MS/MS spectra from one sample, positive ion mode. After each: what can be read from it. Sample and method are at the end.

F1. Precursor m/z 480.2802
	71.0497 46 <C4H7O+>
	81.0705 10 <C6H9+>
	83.0496 7 <C5H7O+>
	85.0288 100 <C4H5O2+>
	85.9097 5
	94.9409 5
	97.0288 6 <C5H5O2+>
	111.0440 11 <C6H7O2+>
	127.0388 11 <C6H7O3+>
	129.0544 86 <C6H9O3+>
	137.1324 53 <C10H17+>
	145.0491 12 <C6H9O4+>
	147.0649 46 <C6H11O4+>
	164.0915 11 <C6H14NO4+>
	171.2234 5
	184.0726 8
	210.9035 5
	225.8786 6
	245.0710 5
	309.1166 8
	318.0700 8
	389.6854 6
Interpretation: Ion C22H42NO10+, likely [M+NH4]+ of C22H38O10; structure open. RT = 5.2 min

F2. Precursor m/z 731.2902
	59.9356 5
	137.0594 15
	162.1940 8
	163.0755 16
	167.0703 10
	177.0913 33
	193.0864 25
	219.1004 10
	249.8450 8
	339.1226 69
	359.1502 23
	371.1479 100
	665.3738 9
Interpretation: No annotation. RT = 4.9 min

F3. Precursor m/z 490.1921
	69.0341 4 <C4H5O+>
	73.0289 8 <C3H5O2+>
	83.0131 4
	85.0288 53 <C4H5O2+>
	91.0393 5 <C3H7O3+>
	97.0286 24 <C5H5O2+>
	101.0235 11 <C4H5O3+>
	109.0284 5 <C6H5O2+>
	111.0077 27 <C5H3O3+>
	119.0339 4 <C4H7O4+>
	127.0389 33 <C6H7O3+>
	129.0181 100 <C5H5O4+>
	137.0594 5 <C8H9O2+>
	144.0652 6
	145.0492 54 <C6H9O4+>
	147.0285 13 <C5H7O5+>
	163.0388 5 <C9H7O3+>
	163.0597 8 <C6H11O5+>
	165.0907 56 <C10H13O2+>
	180.0863 6 <C6H14NO5+>
	229.0855 4 <C14H13O3+>
	273.0604 4
Interpretation: Ion C21H32NO12+, likely [M+NH4]+ of C21H28O12; structure open. RT = 5.0 min

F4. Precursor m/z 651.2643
	85.0288 16 <C4H5O2+>
	97.0287 5 <C5H5O2+>
	127.0388 5 <C6H7O3+>
	145.0496 10 <C6H9O4+>
	201.1662 2
	267.1013 5 <C17H15O3+>
	281.1530 5 <C19H21O2+>
	283.1318 5
	285.1120 5 <C17H17O4+>
	291.1372 6 <C20H19O2+>
	299.1646 2
	309.1479 23 <C20H21O3+>
	327.1584 100 <C20H23O4+>
	339.1577 3
	369.1695 7 <C22H25O5+>
	453.3327 2
	489.2100 3
Interpretation: The ion is C32H43O14+. RT = 5.1 min

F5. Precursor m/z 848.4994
	85.0288 13 <C4H5O2+>
	133.1006 10 <C10H13+>
	163.1478 9 <C12H19+>
	181.1583 8 <C12H21O+>
	187.1468 10
	191.1790 10 <C14H23+>
	195.1370 9 <C12H19O2+>
	201.1638 17 <C15H21+>
	203.1799 21 <C15H23+>
	205.1584 41 <C14H21O+>
	223.1692 11 <C14H23O2+>
	407.3286 23
	409.3462 28 <C29H45O+>
	425.3404 39 <C29H45O2+>
	427.3551 15
	435.3253 17 <C30H43O2+>
	443.3508 40 <C29H47O3+>
	453.3356 93 <C30H45O3+>
	471.3463 74 <C30H47O4+>
	489.3565 100 <C30H49O5+>
	605.4031 11 <C35H57O8+>
	745.6177 9
Interpretation: Ion C42H74NO16+, likely [M+NH4]+ of C42H70O16; structure open. RT = 5.1 min

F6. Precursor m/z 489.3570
	109.1014 17 <C8H13+>
	121.1012 20 <C9H13+>
	133.1010 15 <C10H13+>
	149.1324 15 <C11H17+>
	163.1479 17 <C12H19+>
	177.1272 16 <C12H17O+>
	181.1580 22 <C12H21O+>
	187.1476 17 <C14H19+>
	195.1375 15 <C12H19O2+>
	201.1635 25 <C15H21+>
	205.1583 25 <C14H21O+>
	283.2056 19 <C20H27O+>
	319.2268 15 <C20H31O3+>
	327.1577 14
	333.2410 21
	407.3299 56 <C29H43O+>
	425.3402 70 <C29H45O2+>
	435.3257 27 <C30H43O2+>
	443.3505 36
	453.3354 100 <C30H45O3+>
	471.3464 41 <C30H47O4+>
	489.3564 50 <C30H49O5+ precursor>
Interpretation: The ion is C30H49O5+. Class: Prenol lipids. May be an in-source fragment of F5. RT = 5.1 min

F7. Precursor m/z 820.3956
	61.0291 3
	65.0727 3
	85.0288 92 <C4H5O2+>
	91.0394 4 <C3H7O3+>
	97.0284 18 <C5H5O2+>
	109.0282 6 <C6H5O2+>
	127.0389 36 <C6H7O3+>
	145.0493 100 <C6H9O4+>
	149.0959 27 <C10H13O+>
	163.0598 33 <C6H11O5+>
	180.0849 6
	189.1268 35 <C13H17O+>
	271.2048 50 <C19H27O+>
	286.8197 5
	299.2001 24 <C20H27O2+>
	303.1591 4 <C18H23O4+>
	317.2105 35 <C20H29O3+>
	325.1119 15 <C12H21O10+>
	341.2379 4
	342.1410 4
Interpretation: Ion C38H62NO18+, likely [M+NH4]+ of C38H58O18; structure open. RT = 4.9 min.
Possible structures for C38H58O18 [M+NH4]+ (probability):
  C=C1CC23CCC4C(C)(C(=O)O)CCCC45CC(CC1(OC1OC(CO)C(O)C(OC4OC(CO)C(O)C(O)C4O)C1OC1OC(CO)C(O)C(O)C1O)C2)C35, p=10%
  none of these, p=90%

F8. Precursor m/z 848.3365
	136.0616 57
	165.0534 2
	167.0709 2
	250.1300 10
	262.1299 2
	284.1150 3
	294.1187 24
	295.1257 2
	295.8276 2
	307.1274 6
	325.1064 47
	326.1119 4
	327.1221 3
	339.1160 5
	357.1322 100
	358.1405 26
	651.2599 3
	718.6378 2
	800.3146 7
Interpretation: Unknown. RT = 5.1 min

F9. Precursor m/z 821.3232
	136.0758 2
	166.0857 9 <C9H12NO2+>
	204.0651 29 <C11H10NO3+>
	243.1121 4 <C14H15N2O2+>
	285.1225 95 <C16H17N2O3+>
	301.1173 8 <C16H17N2O4+>
	303.1332 100 <C16H19N2O4+>
	325.1176 9 <C18H17N2O4+>
	342.0818 2
	357.1425 9
	358.1526 2
	474.1682 3
	476.1784 3
	583.2541 4
	599.2383 2
	627.2469 11
	641.2576 11
Interpretation: Ion C41H49N4O14+, likely [M+H]+ of C41H48N4O14; structure open. Class: Tetrapyrroles and derivatives. RT = 5.1 min.
Possible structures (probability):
  COC(=O)C1C(=O)c2c([nH]c(Cc3[nH]c(C=O)c(C)c3CCOC3OC(CO)C(O)C(O)C3O)c2C)C1c1[nH]c(C=C2NC(=O)C(C3CO3)=C2C)c(C)c1CCC(=O)O as [M+H]+ (in silico), p=10%
  Ep-PxB-2, COC(=O)C1C(=O)c2c([nH]c(Cc3[nH]c(C=O)c(C)c3CCOC3OC(CO)C(O)C(O)C3O)c2C)C1c1[nH]c(C=C2NC(=O)C(C(O)CO)=C2C)c(C)c1CCC(=O)O as [M+H-H2O]+, p=4%
  COC(=O)C1C(=O)c2c([nH]c(Cc3[nH]c(C=O)c(C)c3CCOC3OC(CO)C=C(O)C3O)c2C)C1c1[nH]c(C=C2NC(=O)C(C(O)CO)=C2C)c(C)c1CCC(=O)O as [M+H]+ (in silico), p=3%
  none of these, p=83%

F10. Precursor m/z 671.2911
	85.0288 3
	99.0806 7 <C6H11O+>
	241.1211 2
	245.1168 4 <C15H17O3+>
	261.1112 9 <C15H17O4+>
	283.1688 11 <C19H23O2+>
	287.1274 2
	301.1784 6
	311.1643 7 <C20H23O3+>
	329.1739 37 <C20H25O4+>
	347.1844 100 <C20H27O5+>
Interpretation: The ion is C32H47O15+. RT = 5.2 min

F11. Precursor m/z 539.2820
	137.0588 3
	157.8089 2
	163.0385 7 <C9H7O3+>
	164.0807 2
	180.8621 2
	295.0602 4
	315.2289 13 <C19H32NaO2+>
	359.2185 7 <C20H32NaO4+>
	377.2291 100 <C20H34NaO5+>
	539.2821 73 <C26H44NaO10+ precursor>
Interpretation: Ion C26H44NaO10+, likely [M+Na]+ of C26H44O10; structure open. RT = 5.2 min

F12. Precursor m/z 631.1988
	52.0514 4
	165.9217 6
	209.2292 5
	365.1362 6 <C20H22NaO5+>
	383.1452 7
	545.2018 21 <C28H33O11+>
	557.1981 10 <C27H34NaO11+>
	587.2093 62 <C28H36NaO12+>
	631.1962 100 <C29H36NaO14+ precursor>
Interpretation: Ion C29H36NaO14+, likely [M+Na]+ of C29H36O14; structure open. RT = 5.0 min

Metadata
Species: Plectranthus barbatus
Acquired on: Orbitrap Fusion
Study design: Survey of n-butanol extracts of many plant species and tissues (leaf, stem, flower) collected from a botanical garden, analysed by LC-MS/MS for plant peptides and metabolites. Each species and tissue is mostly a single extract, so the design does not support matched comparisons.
Setting: botanical garden, adult live plants
Material: stem
Project: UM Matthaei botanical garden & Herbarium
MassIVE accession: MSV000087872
